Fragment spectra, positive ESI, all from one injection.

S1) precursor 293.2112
293.2111 : 100 <precursor> | 275.2008 : 38 <C18H27O2+ (H2O lost)> | 223.1331 : 21 <C13H19O3+ (C5H10 lost)> | 177.1278 : 17 <C12H17O+> | 163.1117 : 19 <C11H15O+> | 151.1119 : 65 <C10H15O+> | 149.0967 : 19 <C10H13O+> | 145.1015 : 11 <C11H13+> | 137.0966 : 11 <C9H13O+> | 133.1016 : 13 <C10H13+> | 119.0860 : 14 <C9H11+> | 107.0862 : 16 <C8H11+> | 105.0703 : 11 <C8H9+> | 95.0862 : 21 <C7H11+> | 95.0498 : 35 <C6H7O+> | 93.0704 : 15 <C7H9+> | 81.0707 : 18 <C6H9+> | 79.0550 : 12 <C6H7+>
Result: Ion formula C18H29O3+; adduct and structure open. tR 8.0 min.

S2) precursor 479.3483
479.3492 : 100 <precursor> | 461.3395 : 8 <C27H45N2O4+ (H2O lost)> | 443.3237 : 3 | 307.2379 : 3 <C18H31N2O2+> | 293.2119 : 6 <C18H29O3+> | 289.2013 : 2 <C15H29O5+> | 195.1496 : 17 <C11H19N2O+> | 177.1282 : 5 <C12H17O+> | 169.1338 : 20 <C9H17N2O+> | 155.1079 : 2 <C9H15O2+> | 152.1073 : 7 <C9H14NO+> | 151.1122 : 3 <C10H15O+> | 139.1120 : 3 <C9H15O+> | 109.1021 : 3 <C8H13+> | 99.0809 : 2 <C6H11O+> | 95.0866 : 2 <C7H11+> | 93.0710 : 2 <C7H9+> | 81.0705 : 3 <C6H9+>
Result: Formula only (level 4): C27H46N2O5, [M+H]+. tR 8.0 min.

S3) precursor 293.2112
293.2106 : 100 <precursor> | 275.2003 : 55 | 223.1330 : 18 <C13H19O3+ (C5H10 lost)> | 163.1122 : 19 <C11H15O+> | 151.1119 : 66 <C10H15O+> | 149.0963 : 21 <C10H13O+> | 137.0960 : 20 <C9H13O+> | 133.1014 : 21 <C10H13+> | 123.0809 : 15 <C8H11O+> | 119.0856 : 16 <C9H11+> | 107.0860 : 17 <C8H11+> | 107.0496 : 16 <C7H7O+> | 95.0861 : 20 <C7H11+> | 95.0497 : 40 <C6H7O+> | 93.0706 : 19 <C7H9+> | 91.0549 : 17 <C7H7+> | 81.0706 : 17 <C6H9+> | 79.0550 : 16 <C6H7+>
Result: Ion formula C18H29O3+; adduct and structure open. Likely class: Fatty Acyls. tR 8.1 min.

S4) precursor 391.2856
373.2743 : 35 <C24H37O3+ (H2O lost)> | 355.2632 : 81 <C24H35O2+ (2 H2O lost)> | 337.2527 : 14 <C24H33O+ (3 H2O lost)> | 213.1643 : 5 <C16H21+> | 199.1487 : 8 <C15H19+> | 173.1326 : 6 <C13H17+> | 167.0340 : 9 <C8H7O4+> | 161.1329 : 7 <C12H17+> | 159.1170 : 30 <C12H15+> | 149.0235 : 100 <C8H5O3+> | 145.1013 : 8 <C11H13+> | 135.1168 : 5 <C10H15+> | 133.1017 : 11 <C10H13+> | 121.1017 : 5 <C9H13+> | 105.0703 : 10 <C8H9+> | 95.0862 : 6 <C7H11+> | 93.0705 : 5 <C7H9+> | 81.0705 : 8 <C6H9+>
Result: Ion formula C24H39O4+; adduct and structure open. Likely class: Steroids and steroid derivatives. tR 8.1 min.

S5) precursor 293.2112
293.2111 : 100 <precursor> | 275.2000 : 40 | 223.1323 : 17 | 177.1276 : 18 <C12H17O+> | 163.1120 : 22 <C11H15O+> | 159.1174 : 11 <C12H15+> | 151.1119 : 67 <C10H15O+> | 149.0967 : 11 <C10H13O+> | 145.1015 : 12 <C11H13+> | 123.0807 : 11 <C8H11O+> | 119.0861 : 11 <C9H11+> | 107.0861 : 12 <C8H11+> | 99.0810 : 12 <C6H11O+> | 95.0862 : 21 <C7H11+> | 95.0498 : 37 <C6H7O+> | 93.0705 : 13 <C7H9+> | 91.0548 : 11 <C7H7+> | 81.0707 : 23 <C6H9+>
Result: Ion formula C18H29O3+; adduct and structure open. tR 8.2 min.

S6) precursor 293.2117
293.2116 : 100 <precursor> | 275.2012 : 45 <C18H27O2+ (H2O lost)> | 257.1900 : 12 <C18H25O+ (2 H2O lost)> | 223.1335 : 13 <C13H19O3+ (C5H10 lost)> | 163.1124 : 23 <C11H15O+> | 151.1119 : 72 <C10H15O+> | 149.0959 : 11 <C10H13O+> | 123.0810 : 15 <C8H11O+> | 119.0859 : 16 <C9H11+> | 107.0860 : 14 <C8H11+> | 105.0704 : 15 <C8H9+> | 97.0655 : 11 <C6H9O+> | 95.0860 : 22 <C7H11+> | 95.0496 : 46 <C6H7O+> | 93.0706 : 17 <C7H9+> | 83.0861 : 11 <C6H11+> | 81.0708 : 25 <C6H9+> | 79.0549 : 14 <C6H7+>
Result: Ion formula C18H29O3+; adduct and structure open. tR 8.3 min.

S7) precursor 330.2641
295.2260 : 19 | 277.2163 : 83 <C18H29O2+ (2 H2O + NH3 lost)> | 220.9350 : 20 | 189.1122 : 100 <C9H17O4+> | 179.1428 : 13 <C12H19O+> | 171.1013 : 14 <C9H15O3+> | 163.1119 : 10 <C11H15O+> | 161.1329 : 17 <C12H17+> | 151.1120 : 23 <C10H15O+> | 125.0964 : 58 <C8H13O+> | 107.0859 : 15 <C8H11+> | 99.0810 : 39 <C6H11O+> | 97.1018 : 45 <C7H13+> | 95.0860 : 12 <C7H11+> | 93.0704 : 10 <C7H9+> | 90.9773 : 28 | 83.0861 : 17 <C6H11+> | 81.0705 : 14 <C6H9+>
Result: C18H36NO4+; most likely C18H32O4 as [M+NH4]+. No structure assigned. Likely class: Fatty Acyls. tR 8.3 min.

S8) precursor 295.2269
295.2272 : 33 <precursor> | 277.2162 : 100 <C18H29O2+ (H2O lost)> | 189.1129 : 24 | 158.9640 : 31 | 151.1119 : 48 <C10H15O+> | 137.0963 : 25 <C9H13O+> | 135.1169 : 22 <C10H15+> | 125.0964 : 38 <C8H13O+> | 119.0857 : 22 <C9H11+> | 109.1018 : 35 <C8H13+> | 107.0860 : 30 <C8H11+> | 99.0809 : 45 <C6H11O+> | 97.1017 : 39 <C7H13+> | 95.0861 : 43 <C7H11+> | 93.0705 : 37 <C7H9+> | 90.9773 : 80 | 83.0862 : 24 <C6H11+> | 81.0706 : 35 <C6H9+>
Result: Ion formula C18H31O3+; adduct and structure open. tR 8.3 min.

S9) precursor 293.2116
293.2109 : 100 <precursor> | 275.2008 : 43 <C18H27O2+ (H2O lost)> | 223.1331 : 16 <C13H19O3+ (C5H10 lost)> | 177.1275 : 15 <C12H17O+> | 163.1122 : 22 <C11H15O+> | 151.1119 : 73 <C10H15O+> | 149.0961 : 21 <C10H13O+> | 137.0964 : 16 <C9H13O+> | 135.1171 : 10 <C10H15+> | 133.1014 : 12 <C10H13+> | 119.0859 : 11 <C9H11+> | 109.1017 : 15 <C8H13+> | 107.0862 : 13 <C8H11+> | 97.0653 : 12 <C6H9O+> | 95.0861 : 31 <C7H11+> | 95.0498 : 41 <C6H7O+> | 93.0706 : 16 <C7H9+> | 81.0705 : 27 <C6H9+>
Result: Ion formula C18H29O3+; adduct and structure open. tR 8.4 min.

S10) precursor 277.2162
277.2164 : 100 <precursor> | 230.9568 : 43 | 215.1194 : 18 | 212.9461 : 51 | 163.1115 : 18 <C11H15O+> | 149.1331 : 26 <C11H17+> | 147.1172 : 27 <C11H15+> | 135.1172 : 27 <C10H15+> | 133.1013 : 27 <C10H13+> | 121.1014 : 36 <C9H13+> | 119.0860 : 19 <C9H11+> | 107.0858 : 48 <C8H11+> | 105.0704 : 21 <C8H9+> | 95.0863 : 30 <C7H11+> | 93.0705 : 70 <C7H9+> | 84.9605 : 30 | 81.0705 : 32 <C6H9+> | 79.0550 : 23 <C6H7+>
Result: Ion formula C18H29O2+; adduct and structure open. tR 8.4 min.

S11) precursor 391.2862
373.2731 : 19 | 355.2630 : 47 <C24H35O2+ (2 H2O lost)> | 337.2528 : 16 <C24H33O+ (3 H2O lost)> | 319.2433 : 7 <C24H31+ (H8O4 lost)> | 309.2579 : 78 <C23H33+ (CH6O4 lost)> | 215.1796 : 7 <C16H23+> | 213.1636 : 7 | 201.1635 : 7 | 199.1484 : 8 <C15H19+> | 167.0344 : 10 <C8H7O4+> | 161.1321 : 6 | 159.1169 : 5 <C12H15+> | 149.1330 : 9 <C11H17+> | 149.0235 : 100 <C8H5O3+> | 147.1166 : 6 <C11H15+> | 145.1011 : 26 <C11H13+> | 105.0704 : 5 <C8H9+> | 95.0863 : 5 <C7H11+>
Result: C24H38O4, seen as [M+H]+. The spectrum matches 12-Ketolithocholic acid, C12CC(=O)C3(C)C(C(C)CCC(=O)O)CCC3C1CCC1CC(O)CCC12C (MSI level 2). Belongs to Lipids and lipid-like molecules > Steroids and steroid derivatives. tR 8.5 min.

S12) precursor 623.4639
623.4645 : 100 <precursor> | 605.4518 : 2 | 495.8288 : 1 | 382.9067 : 1 | 311.2335 : 2 <C17H31N2O3+> | 309.7309 : 1 | 295.2382 : 25 <C17H31N2O2+> | 293.2195 : 1 | 281.2238 : 2 <C16H29N2O2+> | 277.2279 : 13 <C17H29N2O+> | 165.8949 : 1 | 139.1124 : 1 | 119.0859 : 1 <C9H11+> | 95.0861 : 1 <C7H11+> | 90.8748 : 1 | 83.0864 : 1 <C6H11+> | 81.0709 : 1 <C6H9+>
Result: Formula only (level 4): C35H62N2O7, [M+H]+. tR 8.5 min.

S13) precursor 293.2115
293.2110 : 100 <precursor> | 275.2005 : 34 <C18H27O2+ (H2O lost)> | 223.1340 : 17 <C13H19O3+ (C5H10 lost)> | 177.1276 : 17 <C12H17O+> | 163.1115 : 15 <C11H15O+> | 151.1120 : 69 <C10H15O+> | 149.0959 : 12 <C10H13O+> | 145.1014 : 10 <C11H13+> | 123.0809 : 13 <C8H11O+> | 121.1016 : 12 <C9H13+> | 109.1018 : 10 <C8H13+> | 107.0861 : 13 <C8H11+> | 105.0702 : 10 <C8H9+> | 99.0810 : 12 <C6H11O+> | 95.0861 : 21 <C7H11+> | 95.0498 : 39 <C6H7O+> | 93.0705 : 12 <C7H9+> | 81.0705 : 20 <C6H9+>
Result: Ion formula C18H29O3+; adduct and structure open. tR 8.5 min.

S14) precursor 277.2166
277.2163 : 100 <precursor> | 259.2049 : 14 | 259.1152 : 23 | 230.9571 : 45 | 212.9465 : 49 | 161.1325 : 19 <C12H17+> | 149.1328 : 27 <C11H17+> | 147.1172 : 24 <C11H15+> | 135.1175 : 30 <C10H15+> | 121.1014 : 34 <C9H13+> | 119.0860 : 16 <C9H11+> | 107.0861 : 36 <C8H11+> | 95.0860 : 25 <C7H11+> | 93.0705 : 61 <C7H9+> | 91.0549 : 16 <C7H7+> | 84.9604 : 26 | 81.0707 : 37 <C6H9+> | 79.0550 : 34 <C6H7+>
Result: Ion formula C18H29O2+; adduct and structure open. tR 8.5 min.

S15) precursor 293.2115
293.2106 : 100 <precursor> | 275.2011 : 29 <C18H27O2+ (H2O lost)> | 223.1328 : 16 <C13H19O3+ (C5H10 lost)> | 177.1281 : 18 <C12H17O+> | 163.1119 : 14 <C11H15O+> | 151.1118 : 75 <C10H15O+> | 149.0964 : 13 <C10H13O+> | 137.0965 : 11 <C9H13O+> | 133.1014 : 15 <C10H13+> | 123.0808 : 10 <C8H11O+> | 121.1016 : 10 <C9H13+> | 119.0858 : 10 <C9H11+> | 109.1015 : 17 <C8H13+> | 107.0861 : 15 <C8H11+> | 95.0860 : 26 <C7H11+> | 95.0497 : 38 <C6H7O+> | 93.0703 : 16 <C7H9+> | 81.0705 : 24 <C6H9+>
Result: Ion formula C18H29O3+; adduct and structure open. tR 8.6 min.

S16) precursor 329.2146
329.2141 : 26 <precursor> | 311.2039 : 100 <C18H31O2S+ (H2O lost)> | 293.1926 : 63 | 277.2180 : 24 <C18H29O2+ (H4OS lost)> | 183.1205 : 56 <C11H19S+> | 173.0997 : 18 <C9H17OS+> | 169.1043 : 15 <C10H17S+> | 167.0887 : 16 <C10H15S+> | 157.1047 : 20 <C9H17S+> | 135.1169 : 16 <C10H15+> | 121.1015 : 16 <C9H13+> | 107.0860 : 19 <C8H11+> | 97.0111 : 20 <C5H5S+> | 95.0861 : 25 <C7H11+> | 93.0703 : 29 <C7H9+> | 87.0268 : 25 <C4H7S+> | 81.0705 : 30 <C6H9+> | 79.0549 : 21 <C6H7+>
Result: Ion formula C18H33O3S+; adduct and structure open. tR 8.6 min.

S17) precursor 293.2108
293.2106 : 100 <precursor> | 275.1998 : 29 | 257.1909 : 9 <C18H25O+ (2 H2O lost)> | 223.1331 : 12 <C13H19O3+ (C5H10 lost)> | 177.1276 : 13 <C12H17O+> | 163.1114 : 19 | 159.1171 : 11 <C12H15+> | 151.1119 : 62 <C10H15O+> | 149.0964 : 11 <C10H13O+> | 123.0809 : 9 <C8H11O+> | 121.1014 : 11 <C9H13+> | 119.0861 : 10 <C9H11+> | 109.1018 : 15 <C8H13+> | 105.0701 : 9 <C8H9+> | 95.0859 : 21 <C7H11+> | 95.0497 : 37 <C6H7O+> | 93.0704 : 13 <C7H9+> | 81.0705 : 24 <C6H9+>
Result: Ion formula C18H29O3+; adduct and structure open. tR 8.7 min.

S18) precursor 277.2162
277.2162 : 100 <precursor> | 259.2073 : 13 <C18H27O+ (H2O lost)> | 230.9573 : 49 | 212.9464 : 52 | 149.1322 : 14 <C11H17+> | 147.1168 : 14 <C11H15+> | 135.1172 : 26 <C10H15+> | 133.1018 : 13 <C10H13+> | 131.0861 : 12 <C10H11+> | 121.1016 : 25 <C9H13+> | 119.0857 : 14 <C9H11+> | 107.0860 : 40 <C8H11+> | 95.0862 : 18 <C7H11+> | 93.0704 : 54 <C7H9+> | 91.0548 : 15 <C7H7+> | 84.9605 : 24 | 81.0706 : 30 <C6H9+> | 79.0549 : 23 <C6H7+>
Result: Ion formula C18H29O2+; adduct and structure open. tR 8.7 min.

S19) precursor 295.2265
295.2267 : 55 <precursor> | 277.2164 : 100 <C18H29O2+ (H2O lost)> | 161.1327 : 26 <C12H17+> | 158.9640 : 43 | 151.1120 : 37 <C10H15O+> | 135.1168 : 25 <C10H15+> | 133.1015 : 27 <C10H13+> | 125.0964 : 32 <C8H13O+> | 121.1014 : 25 <C9H13+> | 107.0860 : 28 <C8H11+> | 99.0809 : 30 <C6H11O+> | 97.1017 : 29 <C7H13+> | 95.0861 : 39 <C7H11+> | 93.0706 : 39 <C7H9+> | 90.9773 : 91 | 83.0862 : 23 <C6H11+> | 81.0706 : 56 <C6H9+> | 79.0551 : 27 <C6H7+>
Result: Ion formula C18H31O3+; adduct and structure open. tR 8.8 min.

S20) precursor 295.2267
295.2268 : 60 <precursor> | 277.2162 : 100 <C18H29O2+ (H2O lost)> | 261.1682 : 41 | 161.1323 : 32 <C12H17+> | 151.1120 : 43 <C10H15O+> | 135.1169 : 30 <C10H15+> | 133.1015 : 32 <C10H13+> | 125.0965 : 32 <C8H13O+> | 107.0859 : 43 <C8H11+> | 106.0656 : 41 | 99.0809 : 44 <C6H11O+> | 97.1016 : 34 <C7H13+> | 95.0860 : 51 <C7H11+> | 93.0706 : 48 <C7H9+> | 90.9773 : 59 | 83.0863 : 30 <C6H11+> | 81.0706 : 61 <C6H9+> | 79.0550 : 39 <C6H7+>
Result: Ion formula C18H31O3+; adduct and structure open. tR 9.0 min.

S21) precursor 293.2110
293.2112 : 100 <precursor> | 275.2008 : 26 <C18H27O2+ (H2O lost)> | 223.1325 : 17 | 177.1270 : 15 | 163.1118 : 11 <C11H15O+> | 159.1167 : 11 <C12H15+> | 151.1120 : 76 <C10H15O+> | 149.0962 : 15 <C10H13O+> | 145.1014 : 12 <C11H13+> | 123.0805 : 10 <C8H11O+> | 121.1015 : 10 <C9H13+> | 107.0859 : 10 <C8H11+> | 105.0702 : 10 <C8H9+> | 99.0809 : 10 <C6H11O+> | 95.0861 : 17 <C7H11+> | 95.0498 : 40 <C6H7O+> | 93.0703 : 12 <C7H9+> | 81.0705 : 17 <C6H9+>
Result: Ion formula C18H29O3+; adduct and structure open. tR 9.0 min.

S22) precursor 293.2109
293.2109 : 100 <precursor> | 275.2006 : 30 <C18H27O2+ (H2O lost)> | 223.1329 : 20 <C13H19O3+ (C5H10 lost)> | 177.1280 : 15 <C12H17O+> | 163.1117 : 20 <C11H15O+> | 159.1172 : 9 <C12H15+> | 151.1120 : 74 <C10H15O+> | 149.0963 : 17 <C10H13O+> | 123.0807 : 10 <C8H11O+> | 121.1015 : 10 <C9H13+> | 119.0858 : 9 <C9H11+> | 107.0860 : 10 <C8H11+> | 97.0653 : 9 <C6H9O+> | 95.0862 : 18 <C7H11+> | 95.0497 : 37 <C6H7O+> | 93.0704 : 11 <C7H9+> | 81.0706 : 20 <C6H9+> | 79.0550 : 13 <C6H7+>
Result: Ion formula C18H29O3+; adduct and structure open. tR 9.1 min.

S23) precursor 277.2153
277.2161 : 100 <precursor> | 230.9572 : 22 | 212.9466 : 20 | 161.1333 : 15 <C12H17+> | 149.1335 : 16 <C11H17+> | 147.1174 : 15 <C11H15+> | 135.1171 : 24 <C10H15+> | 133.1013 : 18 <C10H13+> | 121.1013 : 24 <C9H13+> | 119.0863 : 13 <C9H11+> | 107.0858 : 32 <C8H11+> | 105.0707 : 18 <C8H9+> | 95.0861 : 21 <C7H11+> | 93.0704 : 43 <C7H9+> | 89.0604 : 38 | 84.9606 : 11 | 81.0707 : 25 <C6H9+> | 79.0550 : 26 <C6H7+>
Result: Ion formula C18H29O2+; adduct and structure open. tR 9.1 min.

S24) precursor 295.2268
295.2263 : 44 <precursor> | 277.2164 : 100 <C18H29O2+ (H2O lost)> | 161.1326 : 21 <C12H17+> | 151.1118 : 38 <C10H15O+> | 147.1171 : 19 <C11H15+> | 135.1172 : 19 <C10H15+> | 125.0965 : 35 <C8H13O+> | 121.1015 : 23 <C9H13+> | 109.1016 : 23 <C8H13+> | 107.0860 : 27 <C8H11+> | 99.0810 : 31 <C6H11O+> | 97.1017 : 25 <C7H13+> | 95.0861 : 31 <C7H11+> | 93.0705 : 31 <C7H9+> | 90.9772 : 38 | 83.0861 : 28 <C6H11+> | 81.0706 : 39 <C6H9+> | 79.0549 : 21 <C6H7+>
Result: Ion formula C18H31O3+; adduct and structure open. tR 9.2 min.

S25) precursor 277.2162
277.2160 : 100 <precursor> | 230.9571 : 13 | 212.9466 : 18 | 161.1329 : 13 <C12H17+> | 151.1117 : 12 <C10H15O+> | 149.1332 : 19 <C11H17+> | 147.1172 : 16 <C11H15+> | 135.1169 : 29 <C10H15+> | 133.1010 : 13 <C10H13+> | 121.1015 : 27 <C9H13+> | 107.0859 : 33 <C8H11+> | 105.0704 : 15 <C8H9+> | 95.0860 : 27 <C7H11+> | 93.0704 : 56 <C7H9+> | 91.0546 : 15 <C7H7+> | 83.0860 : 13 <C6H11+> | 81.0707 : 21 <C6H9+> | 79.0549 : 22 <C6H7+>
Result: Ion formula C18H29O2+; adduct and structure open. tR 9.2 min.

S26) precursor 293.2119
293.2112 : 100 <precursor> | 275.2007 : 42 <C18H27O2+ (H2O lost)> | 223.1331 : 41 <C13H19O3+ (C5H10 lost)> | 177.1276 : 13 <C12H17O+> | 165.1278 : 12 <C11H17O+> | 163.1118 : 34 <C11H15O+> | 151.1119 : 55 <C10H15O+> | 149.0963 : 25 <C10H13O+> | 145.1012 : 14 <C11H13+> | 123.0808 : 14 <C8H11O+> | 109.1016 : 11 <C8H13+> | 107.0861 : 12 <C8H11+> | 105.0701 : 11 <C8H9+> | 95.0861 : 23 <C7H11+> | 95.0497 : 86 <C6H7O+> | 93.0706 : 15 <C7H9+> | 81.0705 : 21 <C6H9+> | 79.0550 : 11 <C6H7+>
Result: Ion formula C18H29O3+; adduct and structure open. tR 9.2 min.

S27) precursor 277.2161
277.2162 : 100 <precursor> | 230.9570 : 11 | 212.9460 : 17 | 161.1328 : 15 <C12H17+> | 149.1323 : 19 <C11H17+> | 147.1170 : 15 <C11H15+> | 135.1169 : 28 <C10H15+> | 133.1015 : 17 <C10H13+> | 121.1016 : 27 <C9H13+> | 119.0857 : 16 <C9H11+> | 109.1017 : 13 <C8H13+> | 107.0860 : 31 <C8H11+> | 105.0704 : 18 <C8H9+> | 95.0861 : 22 <C7H11+> | 93.0704 : 44 <C7H9+> | 91.0546 : 11 <C7H7+> | 81.0706 : 20 <C6H9+> | 79.0549 : 21 <C6H7+>
Result: Ion formula C18H29O2+; adduct and structure open. tR 9.3 min.

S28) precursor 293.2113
293.2112 : 100 <precursor> | 275.2004 : 11 <C18H27O2+ (H2O lost)> | 223.1334 : 5 <C13H19O3+ (C5H10 lost)> | 177.1275 : 6 <C12H17O+> | 163.1122 : 7 <C11H15O+> | 159.1169 : 3 <C12H15+> | 151.1119 : 36 <C10H15O+> | 149.0962 : 5 <C10H13O+> | 133.1013 : 3 <C10H13+> | 123.0809 : 4 <C8H11O+> | 121.1013 : 4 <C9H13+> | 109.1017 : 4 <C8H13+> | 107.0860 : 4 <C8H11+> | 99.0810 : 5 <C6H11O+> | 95.0862 : 6 <C7H11+> | 95.0497 : 14 <C6H7O+> | 93.0705 : 5 <C7H9+> | 81.0706 : 6 <C6H9+>
Result: Ion formula C18H29O3+; adduct and structure open. tR 9.3 min.

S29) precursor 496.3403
496.3397 : 20 <precursor> | 478.3291 : 8 <C24H49NO6P+ (H2O lost)> | 313.2734 : 3 | 184.0734 : 100 <C5H15NO4P+> | 125.0000 : 8 <C2H6O4P+> | 104.1074 : 81 <C5H14NO+> | 86.0970 : 19 <C5H12N+>
Result: Level 3: LPC 16:0 | C24H50NO7P | [M+H]+. tR 9.4 min.

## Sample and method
Organism or sample type: Mus musculus
MS platform: Q Exactive
Health: healthy
Treatment: iron-enriched diet (0.6% Fe)
Method: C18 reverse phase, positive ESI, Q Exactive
Time: day 75
Extract: methanol-water (4:1)
Material: feces
Title: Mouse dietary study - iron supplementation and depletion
